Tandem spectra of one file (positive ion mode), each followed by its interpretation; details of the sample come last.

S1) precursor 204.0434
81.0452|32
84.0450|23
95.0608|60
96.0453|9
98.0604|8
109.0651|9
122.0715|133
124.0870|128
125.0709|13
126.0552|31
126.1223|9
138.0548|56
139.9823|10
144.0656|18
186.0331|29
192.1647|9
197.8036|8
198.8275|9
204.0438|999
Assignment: The ion is C6H10N3O3S+. Eluted at 202 s.
Peak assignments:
- 81.0452 C4H5N2+
- 84.0450 C4H6NO+
- 95.0608 C5H7N2+
- 96.0453 C5H6NO+
- 98.0604 C5H8NO+
- 122.0715 C6H8N3+
- 124.0870 C6H10N3+
- 125.0709 C6H9N2O+
- 126.0552 C6H8NO2+
- 144.0656 C6H10NO3+
- 186.0331 C6H8N3O2S+
- 204.0438 precursor

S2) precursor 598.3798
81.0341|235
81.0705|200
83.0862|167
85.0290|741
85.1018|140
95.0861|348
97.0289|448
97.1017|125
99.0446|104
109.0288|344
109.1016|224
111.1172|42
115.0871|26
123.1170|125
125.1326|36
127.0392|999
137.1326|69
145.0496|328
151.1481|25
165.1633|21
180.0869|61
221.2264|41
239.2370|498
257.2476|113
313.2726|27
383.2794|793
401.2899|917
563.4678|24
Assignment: C28H56NO12+; most likely C28H52O12 as [M+NH4]+. No structure assigned. Eluted at 354 s.
Peak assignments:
- 81.0341 C5H5O+
- 81.0705 C6H9+
- 83.0862 C6H11+
- 85.0290 C4H5O2+
- 85.1018 C6H13+
- 95.0861 C7H11+
- 97.0289 C5H5O2+
- 97.1017 C7H13+
- 99.0446 C5H7O2+
- 109.0288 C6H5O2+
- 109.1016 C8H13+
- 111.1172 C8H15+
- 123.1170 C9H15+
- 127.0392 C6H7O3+
- 137.1326 C10H17+
- 145.0496 C6H9O4+
- 180.0869 C6H14NO5+
- 221.2264 C16H29+
- 239.2370 C16H31O+
- 257.2476 C16H33O2+
- 401.2899 C22H41O6+

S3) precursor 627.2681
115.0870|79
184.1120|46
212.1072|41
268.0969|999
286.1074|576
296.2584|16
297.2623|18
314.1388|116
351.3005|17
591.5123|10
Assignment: The ion is C36H39N2O8+. Likely class: Coumarins and derivatives. Eluted at 336 s.
Candidates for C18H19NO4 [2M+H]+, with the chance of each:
- 0.30 Coumarin 314, CCOC(=O)c1cc2cc3c4c(c2oc1=O)CCCN4CCC3
- 0.70 other
Peak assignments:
- 115.0870 C5H11N2O+
- 184.1120 C13H14N+
- 212.1072 C14H14NO+
- 268.0969 C16H14NO3+
- 286.1074 C16H16NO4+
- 314.1388 C18H20NO4+

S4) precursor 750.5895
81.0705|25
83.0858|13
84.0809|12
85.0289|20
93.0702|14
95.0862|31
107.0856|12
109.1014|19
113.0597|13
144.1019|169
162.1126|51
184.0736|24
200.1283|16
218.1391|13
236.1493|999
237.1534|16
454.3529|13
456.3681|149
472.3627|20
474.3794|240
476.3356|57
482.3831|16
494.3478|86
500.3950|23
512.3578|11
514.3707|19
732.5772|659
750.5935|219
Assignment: The ion is C44H80NO8+. Eluted at 348 s.
Peak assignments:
- 144.1019 C7H14NO2+
- 162.1126 C7H16NO3+
- 236.1493 C10H22NO5+
- 456.3681 C26H50NO5+
- 474.3794 C26H52NO6+
- 476.3356 C28H46NO5+
- 494.3478 C28H48NO6+
- 732.5772 C44H78NO7+
- 750.5935 precursor

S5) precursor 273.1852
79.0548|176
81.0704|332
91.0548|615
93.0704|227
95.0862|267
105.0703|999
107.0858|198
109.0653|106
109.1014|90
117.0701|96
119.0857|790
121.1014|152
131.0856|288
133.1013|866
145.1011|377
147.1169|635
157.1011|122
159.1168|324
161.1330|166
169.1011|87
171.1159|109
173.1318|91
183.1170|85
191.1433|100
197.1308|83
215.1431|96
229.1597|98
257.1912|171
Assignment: The ion is C18H25O2+. Eluted at 4 s.
Peak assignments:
- 79.0548 C6H7+
- 81.0704 C6H9+
- 91.0548 C7H7+
- 93.0704 C7H9+
- 95.0862 C7H11+
- 105.0703 C8H9+
- 107.0858 C8H11+
- 109.0653 C7H9O+
- 109.1014 C8H13+
- 117.0701 C9H9+
- 119.0857 C9H11+
- 121.1014 C9H13+
- 131.0856 C10H11+
- 133.1013 C10H13+
- 145.1011 C11H13+
- 147.1169 C11H15+
- 157.1011 C12H13+
- 159.1168 C12H15+
- 161.1330 C12H17+
- 169.1011 C13H13+
- 173.1318 C13H17+
- 183.1170 C14H15+
- 191.1433 C13H19O+
- 215.1431 C15H19O+
- 229.1597 C16H21O+

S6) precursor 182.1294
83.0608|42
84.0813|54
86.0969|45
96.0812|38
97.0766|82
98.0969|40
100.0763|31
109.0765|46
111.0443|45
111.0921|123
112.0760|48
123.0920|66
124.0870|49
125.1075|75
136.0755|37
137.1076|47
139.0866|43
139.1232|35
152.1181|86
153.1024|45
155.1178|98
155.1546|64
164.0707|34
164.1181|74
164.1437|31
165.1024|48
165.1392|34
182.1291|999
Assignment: The ion is C9H16N3O+. Eluted at 17 s.
Peak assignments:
- 83.0608 C4H7N2+
- 84.0813 C5H10N+
- 86.0969 C5H12N+
- 96.0812 C6H10N+
- 97.0766 C5H9N2+
- 98.0969 C6H12N+
- 100.0763 C5H10NO+
- 109.0765 C6H9N2+
- 111.0921 C6H11N2+
- 112.0760 C6H10NO+
- 123.0920 C7H11N2+
- 124.0870 C6H10N3+
- 125.1075 C7H13N2+
- 136.0755 C8H10NO+
- 137.1076 C8H13N2+
- 139.0866 C7H11N2O+
- 139.1232 C8H15N2+
- 152.1181 C8H14N3+
- 153.1024 C8H13N2O+
- 155.1178 C8H15N2O+
- 164.1181 C9H14N3+
- 165.1024 C9H13N2O+
- 182.1291 precursor

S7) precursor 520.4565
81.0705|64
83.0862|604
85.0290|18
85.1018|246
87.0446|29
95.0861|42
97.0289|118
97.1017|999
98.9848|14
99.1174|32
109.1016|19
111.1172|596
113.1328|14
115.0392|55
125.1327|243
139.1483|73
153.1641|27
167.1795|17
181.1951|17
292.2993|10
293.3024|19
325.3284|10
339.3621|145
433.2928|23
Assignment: C29H62NO6+; most likely C29H58O6 as [M+NH4]+. No structure assigned. Eluted at 323 s.
Peak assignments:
- 81.0705 C6H9+
- 83.0862 C6H11+
- 85.1018 C6H13+
- 95.0861 C7H11+
- 97.0289 C5H5O2+
- 97.1017 C7H13+
- 111.1172 C8H15+
- 115.0392 C5H7O3+
- 125.1327 C9H17+
- 139.1483 C10H19+
- 339.3621 C23H47O+

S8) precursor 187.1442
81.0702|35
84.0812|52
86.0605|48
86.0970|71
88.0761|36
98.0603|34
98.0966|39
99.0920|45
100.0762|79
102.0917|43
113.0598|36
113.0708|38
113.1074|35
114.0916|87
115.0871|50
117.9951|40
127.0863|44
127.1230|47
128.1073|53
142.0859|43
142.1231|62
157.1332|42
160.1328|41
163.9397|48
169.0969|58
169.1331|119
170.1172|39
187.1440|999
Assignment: The ion is C9H19N2O2+. Eluted at 17 s.
Peak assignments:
- 81.0702 C6H9+
- 84.0812 C5H10N+
- 86.0605 C4H8NO+
- 86.0970 C5H12N+
- 88.0761 C4H10NO+
- 98.0603 C5H8NO+
- 98.0966 C6H12N+
- 99.0920 C5H11N2+
- 100.0762 C5H10NO+
- 102.0917 C5H12NO+
- 113.0598 C6H9O2+
- 113.0708 C5H9N2O+
- 113.1074 C6H13N2+
- 114.0916 C6H12NO+
- 115.0871 C5H11N2O+
- 127.0863 C6H11N2O+
- 127.1230 C7H15N2+
- 128.1073 C7H14NO+
- 142.0859 C7H12NO2+
- 142.1231 C8H16NO+
- 157.1332 C8H17N2O+
- 160.1328 C8H18NO2+
- 169.1331 C9H17N2O+
- 170.1172 C9H16NO2+
- 187.1440 precursor

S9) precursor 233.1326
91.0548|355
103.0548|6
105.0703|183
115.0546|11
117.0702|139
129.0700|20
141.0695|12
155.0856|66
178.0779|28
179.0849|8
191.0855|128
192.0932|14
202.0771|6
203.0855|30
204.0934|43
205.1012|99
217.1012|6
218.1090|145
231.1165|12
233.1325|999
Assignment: The ion is C18H17+. Eluted at 291 s.
Peak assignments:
- 91.0548 C7H7+
- 105.0703 C8H9+
- 117.0702 C9H9+
- 129.0700 C10H9+
- 155.0856 C12H11+
- 191.0855 C15H11+
- 203.0855 C16H11+
- 204.0934 C16H12+•
- 205.1012 C16H13+
- 218.1090 C17H14+•
- 233.1325 precursor

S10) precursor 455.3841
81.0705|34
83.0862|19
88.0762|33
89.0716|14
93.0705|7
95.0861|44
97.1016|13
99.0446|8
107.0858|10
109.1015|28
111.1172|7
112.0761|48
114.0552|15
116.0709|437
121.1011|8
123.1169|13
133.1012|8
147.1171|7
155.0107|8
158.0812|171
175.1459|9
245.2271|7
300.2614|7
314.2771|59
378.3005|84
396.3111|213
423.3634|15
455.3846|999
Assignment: The ion is C26H51N2O4+. Likely class: Carboxylic acids and derivatives. Eluted at 347 s.
Peak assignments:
- 81.0705 C6H9+
- 83.0862 C6H11+
- 88.0762 C4H10NO+
- 95.0861 C7H11+
- 109.1015 C8H13+
- 112.0761 C6H10NO+
- 116.0709 C5H10NO2+
- 158.0812 C7H12NO3+
- 378.3005 C23H40NO3+
- 396.3111 C23H42NO4+
- 455.3846 precursor

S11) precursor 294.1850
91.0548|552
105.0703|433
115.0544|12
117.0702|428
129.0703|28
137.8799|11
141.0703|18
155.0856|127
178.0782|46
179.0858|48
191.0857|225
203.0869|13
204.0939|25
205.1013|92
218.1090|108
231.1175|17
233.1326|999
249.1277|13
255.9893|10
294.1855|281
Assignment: The ion is C20H24NO+. Likely class: Dibenzocycloheptenes. Eluted at 301 s.
Peak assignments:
- 91.0548 C7H7+
- 105.0703 C8H9+
- 117.0702 C9H9+
- 155.0856 C12H11+
- 179.0858 C14H11+
- 191.0857 C15H11+
- 205.1013 C16H13+
- 218.1090 C17H14+•
- 233.1326 C18H17+
- 294.1855 precursor

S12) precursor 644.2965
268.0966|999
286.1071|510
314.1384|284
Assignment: The ion is C36H42N3O8+. Another ion of the same compound would help confirm this. Eluted at 337 s.
Peak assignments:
- 268.0966 C16H14NO3+
- 286.1071 C16H16NO4+
- 314.1384 C18H20NO4+

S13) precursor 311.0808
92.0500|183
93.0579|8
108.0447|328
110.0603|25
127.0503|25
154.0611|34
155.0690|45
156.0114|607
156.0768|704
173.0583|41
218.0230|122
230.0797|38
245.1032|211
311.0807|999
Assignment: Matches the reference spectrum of Sulfadimethoxine. Formula C12H14N4O4S, ion [M+H]+, structure c1(N)ccc(S(=O)(=O)Nc2cc(OC)nc(OC)n2)cc1. Isomers are not excluded. Compound class: Benzenoids / Benzene and substituted derivatives. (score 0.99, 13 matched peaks). Eluted at 257 s.
Peak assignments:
- 92.0500 C6H6N+ (piece *c1ccc(N)cc1)
- 108.0447 C6H6NO+
- 110.0603 C6H8NO+
- 127.0503 C5H7N2O2+
- 154.0611 C6H8N3O2+ (piece *Nc1cc(OC)nc(OC)n1)
- 156.0114 C6H6NO2S+ (piece *S(=O)(=O)c1ccc(N)cc1)
- 156.0768 C6H10N3O2+ (piece *Nc1cc(OC)nc(OC)n1)
- 218.0230 C6H8N3O4S+ (piece *S(=O)(=O)Nc1cc(OC)nc(OC)n1)
- 245.1032 C12H13N4O2+
- 311.0807 precursor

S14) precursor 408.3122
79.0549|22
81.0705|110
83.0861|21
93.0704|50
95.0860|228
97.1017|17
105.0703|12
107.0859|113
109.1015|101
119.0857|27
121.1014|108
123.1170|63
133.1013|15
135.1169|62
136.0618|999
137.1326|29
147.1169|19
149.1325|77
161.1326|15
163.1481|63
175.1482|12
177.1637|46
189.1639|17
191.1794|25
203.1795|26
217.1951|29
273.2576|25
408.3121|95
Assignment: C25H38N5+; most likely C25H37N5 as [M+H]+. No structure assigned. Eluted at 347 s.
Candidates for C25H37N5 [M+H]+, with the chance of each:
- 0.07 C=C1CCC2C(C)(C)CCCC2(C)C1CCC(C)=CCn1cnc2ncnc(N)c21 (in silico)
- 0.05 CC(C)=CCCC(C)=CCCC(C)=CCCC(C)=CCn1cnc2ncnc(N)c21
- 0.04 CC(=CCn1cnc2ncnc(N)c21)CCC1(C)C(C)CCC2(C)C(C)=CCCC21 (in silico)
- 0.03 CC(=CCn1cnc2ncnc(N)c21)CCC1(C)C2=CCCC(C)(C)C2CCC1C (in silico)
- 0.81 other
Peak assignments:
- 81.0705 C6H9+
- 93.0704 C7H9+
- 95.0860 C7H11+
- 107.0859 C8H11+
- 109.1015 C8H13+
- 121.1014 C9H13+
- 123.1170 C9H15+
- 135.1169 C10H15+
- 136.0618 C5H6N5+
- 149.1325 C11H17+
- 163.1481 C12H19+
- 177.1637 C13H21+
- 408.3121 precursor

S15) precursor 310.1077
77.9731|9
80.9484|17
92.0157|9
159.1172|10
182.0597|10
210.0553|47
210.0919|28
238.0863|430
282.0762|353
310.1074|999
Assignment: Tentative composition C18H16NO4+. Eluted at 193 s.
Peak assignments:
- 210.0553 C13H8NO2+
- 210.0919 C14H12NO+
- 238.0863 C15H12NO2+
- 282.0762 C16H12NO4+
- 310.1074 precursor

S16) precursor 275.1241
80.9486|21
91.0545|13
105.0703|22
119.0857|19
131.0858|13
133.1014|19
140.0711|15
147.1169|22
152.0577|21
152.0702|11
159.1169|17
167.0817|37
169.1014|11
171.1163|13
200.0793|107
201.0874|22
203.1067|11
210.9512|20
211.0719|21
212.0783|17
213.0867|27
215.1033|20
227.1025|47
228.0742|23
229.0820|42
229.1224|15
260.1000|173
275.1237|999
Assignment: C11H19N2O6+; most likely C11H18N2O6 as [M+H]+. No structure assigned. Likely class: Carboxylic acids and derivatives. Eluted at 40 s.
Peak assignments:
- 91.0545 C7H7+
- 105.0703 C8H9+
- 119.0857 C9H11+
- 131.0858 C10H11+
- 133.1014 C10H13+
- 140.0711 C7H10NO2+
- 152.0577 C7H8N2O2+•
- 152.0702 C8H10NO2+
- 167.0817 C8H11N2O2+
- 200.0793 C8H12N2O4+•
- 201.0874 C8H13N2O4+
- 211.0719 C9H11N2O4+
- 213.0867 C9H13N2O4+
- 215.1033 C9H15N2O4+
- 227.1025 C10H15N2O4+
- 228.0742 C9H12N2O5+•
- 229.0820 C9H13N2O5+
- 260.1000 C10H16N2O6+•
- 275.1237 precursor

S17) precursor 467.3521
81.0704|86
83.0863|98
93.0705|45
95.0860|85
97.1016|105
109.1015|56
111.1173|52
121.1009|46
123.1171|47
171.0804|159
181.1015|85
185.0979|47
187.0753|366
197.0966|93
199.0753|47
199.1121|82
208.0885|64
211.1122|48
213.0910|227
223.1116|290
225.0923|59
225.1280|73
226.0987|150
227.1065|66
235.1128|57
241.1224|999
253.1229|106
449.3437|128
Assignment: The ion is C31H47O3+. Likely class: Prenol lipids. Eluted at 3 s.
Peak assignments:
- 81.0704 C6H9+
- 83.0863 C6H11+
- 93.0705 C7H9+
- 95.0860 C7H11+
- 97.1016 C7H13+
- 109.1015 C8H13+
- 111.1173 C8H15+
- 121.1009 C9H13+
- 123.1171 C9H15+
- 171.0804 C12H11O+
- 181.1015 C14H13+
- 187.0753 C12H11O2+
- 197.0966 C14H13O+
- 199.0753 C13H11O2+
- 199.1121 C14H15O+
- 211.1122 C15H15O+
- 213.0910 C14H13O2+
- 223.1116 C16H15O+
- 225.0923 C15H13O2+
- 225.1280 C16H17O+
- 226.0987 C15H14O2+•
- 227.1065 C15H15O2+
- 235.1128 C17H15O+
- 241.1224 C16H17O2+
- 253.1229 C17H17O2+
- 449.3437 C31H45O2+

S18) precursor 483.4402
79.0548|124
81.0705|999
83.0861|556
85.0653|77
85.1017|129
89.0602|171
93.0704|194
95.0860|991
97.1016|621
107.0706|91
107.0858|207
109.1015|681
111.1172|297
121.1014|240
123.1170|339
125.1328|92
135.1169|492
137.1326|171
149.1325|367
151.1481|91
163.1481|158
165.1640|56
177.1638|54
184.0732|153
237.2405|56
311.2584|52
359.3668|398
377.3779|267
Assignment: C30H59O4+; most likely C30H58O4 as [M+H]+. No structure assigned. Likely class: Glycerolipids. Eluted at 341 s.
Peak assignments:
- 79.0548 C6H7+
- 81.0705 C6H9+
- 83.0861 C6H11+
- 85.0653 C5H9O+
- 85.1017 C6H13+
- 93.0704 C7H9+
- 95.0860 C7H11+
- 97.1016 C7H13+
- 107.0706 C4H11O3+
- 107.0858 C8H11+
- 109.1015 C8H13+
- 111.1172 C8H15+
- 121.1014 C9H13+
- 123.1170 C9H15+
- 125.1328 C9H17+
- 135.1169 C10H15+
- 137.1326 C10H17+
- 149.1325 C11H17+
- 151.1481 C11H19+
- 163.1481 C12H19+
- 165.1640 C12H21+
- 177.1638 C13H21+
- 311.2584 C19H35O3+
- 377.3779 C26H49O+

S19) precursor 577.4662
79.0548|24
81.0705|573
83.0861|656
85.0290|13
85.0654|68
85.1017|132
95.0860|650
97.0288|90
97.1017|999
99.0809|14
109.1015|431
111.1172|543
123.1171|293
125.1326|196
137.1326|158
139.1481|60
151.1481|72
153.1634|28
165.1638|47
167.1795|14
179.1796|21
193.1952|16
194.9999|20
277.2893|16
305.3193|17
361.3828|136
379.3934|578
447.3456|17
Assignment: CC(O)CCCCCCCCCCCCCCCCCCCCCC(O)CCOC1OC(CO)C(O)C(O)C1O or a close isomer (C32H64O8, [M+H]+). Likely class: Fatty Acyls. Eluted at 383 s.
Candidates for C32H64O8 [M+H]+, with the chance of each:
- 0.39 CC(O)CCCCCCCCCCCCCCCCCCCCCC(O)CCOC1OC(CO)C(O)C(O)C1O
- 0.61 other
Peak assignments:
- 81.0705 C6H9+
- 83.0861 C6H11+
- 85.0654 C5H9O+
- 85.1017 C6H13+
- 95.0860 C7H11+
- 97.0288 C5H5O2+
- 97.1017 C7H13+
- 109.1015 C8H13+
- 111.1172 C8H15+
- 123.1171 C9H15+
- 125.1326 C9H17+
- 137.1326 C10H17+
- 139.1481 C10H19+
- 151.1481 C11H19+
- 165.1638 C12H21+
- 379.3934 C26H51O+

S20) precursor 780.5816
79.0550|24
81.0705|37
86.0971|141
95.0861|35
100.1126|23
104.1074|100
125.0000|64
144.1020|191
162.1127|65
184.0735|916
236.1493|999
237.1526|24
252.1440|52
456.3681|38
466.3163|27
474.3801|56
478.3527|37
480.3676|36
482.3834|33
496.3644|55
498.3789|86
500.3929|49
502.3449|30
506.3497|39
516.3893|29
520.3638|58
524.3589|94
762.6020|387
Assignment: Fragments are those of a DGTS or DGTA betaine lipid. Mass fits DGTS 38:8, C48H77NO7, as [M+H]+. Only the total of carbons and double bonds is known. Eluted at 346 s.
Peak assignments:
- 144.1020 C7H14NO2+
- 162.1127 C7H16NO3+
- 236.1493 C10H22NO5+
- 252.1440 C10H22NO6+
- 474.3801 C26H52NO6+
- 496.3644 C28H50NO6+
- 498.3789 C28H52NO6+
- 500.3929 C28H54NO6+
- 520.3638 C30H50NO6+
- 524.3589 C29H50NO7+

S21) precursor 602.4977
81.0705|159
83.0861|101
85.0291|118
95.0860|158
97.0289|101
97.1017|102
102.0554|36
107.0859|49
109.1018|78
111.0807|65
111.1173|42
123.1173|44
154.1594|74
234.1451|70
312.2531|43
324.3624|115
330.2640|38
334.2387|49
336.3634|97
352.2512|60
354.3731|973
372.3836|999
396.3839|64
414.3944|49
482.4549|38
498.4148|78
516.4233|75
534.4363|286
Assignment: Tentative composition C34H68NO7+. Eluted at 323 s.
Peak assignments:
- 81.0705 C6H9+
- 83.0861 C6H11+
- 85.0291 C4H5O2+
- 95.0860 C7H11+
- 97.0289 C5H5O2+
- 97.1017 C7H13+
- 107.0859 C8H11+
- 109.1018 C8H13+
- 111.0807 C7H11O+
- 111.1173 C8H15+
- 123.1173 C9H15+
- 154.1594 C10H20N+
- 312.2531 C18H34NO3+
- 324.3624 C22H46N+
- 336.3634 C23H46N+
- 354.3731 C23H48NO+
- 372.3836 C23H50NO2+
- 396.3839 C25H50NO2+
- 414.3944 C25H52NO3+
- 498.4148 C29H56NO5+
- 534.4363 C29H60NO7+

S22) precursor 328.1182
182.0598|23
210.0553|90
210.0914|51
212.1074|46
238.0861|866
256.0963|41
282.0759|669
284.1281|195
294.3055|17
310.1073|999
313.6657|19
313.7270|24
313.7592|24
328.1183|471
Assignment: C18H18NO5+; most likely C18H17NO5 as [M+H]+. No structure assigned. Eluted at 180 s.
Peak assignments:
- 210.0553 C13H8NO2+
- 210.0914 C14H12NO+
- 212.1074 C14H14NO+
- 238.0861 C15H12NO2+
- 256.0963 C15H14NO3+
- 282.0759 C16H12NO4+
- 284.1281 C17H18NO3+
- 310.1073 C18H16NO4+
- 328.1183 precursor

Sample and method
MS platform: Q Exactive
Preparation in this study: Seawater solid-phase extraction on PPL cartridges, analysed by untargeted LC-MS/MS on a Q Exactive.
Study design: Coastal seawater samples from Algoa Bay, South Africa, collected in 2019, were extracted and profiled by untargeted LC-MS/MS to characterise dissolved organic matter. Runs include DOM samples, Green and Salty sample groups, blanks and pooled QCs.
Run type: pooled QC
Project: Coastla Survey from Algoa Bay South Africa
